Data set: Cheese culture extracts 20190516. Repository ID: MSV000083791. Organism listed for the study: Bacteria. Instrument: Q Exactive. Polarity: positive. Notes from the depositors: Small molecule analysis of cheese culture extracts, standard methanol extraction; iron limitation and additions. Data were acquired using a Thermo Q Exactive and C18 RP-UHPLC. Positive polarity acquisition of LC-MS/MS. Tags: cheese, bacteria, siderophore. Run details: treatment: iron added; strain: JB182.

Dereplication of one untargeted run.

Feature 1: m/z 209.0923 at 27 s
peaks = {70.0655: (100, "C4H8N+"), 209.0923: (72, "precursor"), 181.0973: (55, "C9H13N2O2+ loss of CO"), 150.0551: (34, "C8H8NO2+ loss of C2H5NO"), 84.0446: (30, "C4H6NO+"), 84.0809: 3, 191.0815: 3, 125.0710: 2}
Call: Composition C10H13N2O3+; not identified further. Class: Carboxylic acids and derivatives. (p = 1.00).
Candidates, with the chance of each: 1,7-diazatricyclo[7.3.0.03,7]dodecane-2,6,8-trione, O=C1C2CCC(=O)N2C(=O)C2CCCN12 as [M+H]+, p=0.21; Cyclo(Pro-Glu), O=C(O)CCC1NC(=O)C2CCCN2C1=O as [M+H-H2O]+, p=0.10; PyroGlu-Pro, O=C1CCC(C(=O)N2CCCC2C(=O)O)N1 as [M+H-H2O]+, p=0.06; not listed, p=0.63

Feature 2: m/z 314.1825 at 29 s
peaks = {314.1825: (100, "precursor"), 116.0707: (65, "C5H10NO2+"), 199.1191: (61, "C8H15N4O2+"), 217.1298: (43, "C8H17N4O3+ loss of C5H7NO"), 70.0655: (31, "C4H8N+"), 157.0973: (31, "C7H13N2O2+"), 115.0867: (28, "C5H11N2O+"), 112.0870: (12, "C5H10N3+"), 139.0868: (9, "C7H11N2O+"), 95.0604: (8, "C5H7N2+"), 182.0927: (8, "C8H12N3O2+"), 114.1027: (7, "C5H12N3+"), 255.1323: 5, 112.0757: (5, "C6H10NO+"), 130.0975: (5, "C5H12N3O+"), 72.0811: (4, "C4H10N+"), 140.0819: (4, "C6H10N3O+"), 60.0449: (4, "C2H6NO+"), 84.0809: (4, "C5H10N+"), 154.0976: (3, "C7H12N3O+"), 120.0807: (3, "C8H10N+"), 97.0760: (3, "C5H9N2+"), 200.1029: (3, "C8H14N3O3+"), 158.0811: 2, 129.1024: 2, 86.0964: 2, 110.0714: 2, 113.0710: 2}
Call: C13H24N5O4+; most likely C13H23N5O4 as [M+H]+. No structure assigned. Class: Polypeptides. (p = 1.00).
Candidates for C13H23N5O4 [M+H]+, with the chance of each: CC(=O)NC(CCCNC(=N)N)C(=O)N1CCCC1C(=O)O (in silico), p=0.21; not listed, p=0.79

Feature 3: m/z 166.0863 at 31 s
peaks = {120.0809: (100, "C8H10N+ loss of CH2O2"), 149.0461: 6, 103.0543: (4, "C8H7+ loss of CH5NO2"), 131.0493: (3, "C9H7O+ loss of H2O + NH3")}
Call: [M+H]+ of Phenylalanine (C9H11NO2); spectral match. O=C(O)C(N)Cc1ccccc1. Compound class: Organic acids and derivatives / Carboxylic acids and derivatives.

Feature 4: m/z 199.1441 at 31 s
peaks = {153.1024: (100, "C8H13N2O+ loss of C2H6O"), 181.0970: 71, 70.0655: (66, "C4H8N+"), 199.1441: (65, "precursor"), 155.0638: 52, 153.0482: 45, 125.0710: (37, "C6H9N2O+ loss of C4H10O"), 139.0950: 27, 154.0560: 16, 167.1180: (12, "C9H15N2O+ loss of CH4O"), 95.0605: (11, "C5H7N2+"), 99.0917: (9, "C5H11N2+"), 138.0916: (8, "C8H12NO+ loss of C2H7NO"), 86.9900: 7, 84.0809: (7, "C5H10N+"), 86.0965: (6, "C5H12N+"), 114.0374: 6, 58.9956: 6, 105.0007: 6, 100.0758: (5, "C5H10NO+ loss of C5H9NO"), 109.0763: (5, "C6H9N2+ loss of C4H10O2"), 84.0445: (5, "C4H6NO+"), 163.0847: 4, 171.1125: (4, "C8H15N2O2+ loss of C2H4"), 74.0603: (4, "C3H8NO+"), 97.0761: (4, "C5H9N2+"), 121.0761: 4, 127.0324: 4}
Call: Composition C10H19N2O2+; not identified further. (p = 0.99)

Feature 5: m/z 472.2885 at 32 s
peaks = {472.2883: (100, "precursor"), 70.0655: (68, "C4H8N+"), 225.1713: (55, "C11H21N4O+"), 203.1027: (30, "C8H15N2O4+"), 112.0870: (28, "C5H10N3+"), 157.1086: (23, "C6H13N4O+"), 86.0966: (19, "C5H12N+"), 242.1977: (15, "C11H24N5O+"), 183.1493: (12, "C10H19N2O+"), 84.0810: (11, "C5H10N+"), 140.0820: (8, "C6H10N3O+"), 253.1660: (8, "C12H21N4O2+"), 270.1930: (8, "C12H24N5O2+"), 60.0561: 7, 72.0811: (6, "C4H10N+"), 129.1023: (6, "C6H13N2O+"), 84.0446: (5, "C4H6NO+"), 115.0867: (5, "C5H11N2O+"), 385.2565: (4, "C17H33N6O4+ loss of C3H5NO2"), 110.0713: (4, "C5H8N3+"), 455.2621: (4, "C20H35N6O6+ loss of NH3"), 185.1652: (4, "C10H21N2O+"), 211.1442: (3, "C11H19N2O2+"), 454.2789: (3, "C20H36N7O5+ loss of H2O"), 88.0759: 3, 156.0769: 2, 98.0600: 2, 71.0495: 2}
Call: C20H38N7O6+; most likely C20H37N7O6 as [M+H]+. No structure assigned. Class: Polypeptides. (p = 0.96).
Candidates for C20H37N7O6 [M+H]+, with the chance of each: CCC(C)C(NC(=O)C(N)CCCNC(=N)N)C(=O)N1CCCC1C(=O)NC(CO)C(=O)O (in silico), p=0.08; CC(C)CC(NC(=O)C(N)CCCNC(=N)N)C(=O)N1CCCC1C(=O)NC(CO)C(=O)O (in silico), p=0.03; not listed, p=0.89
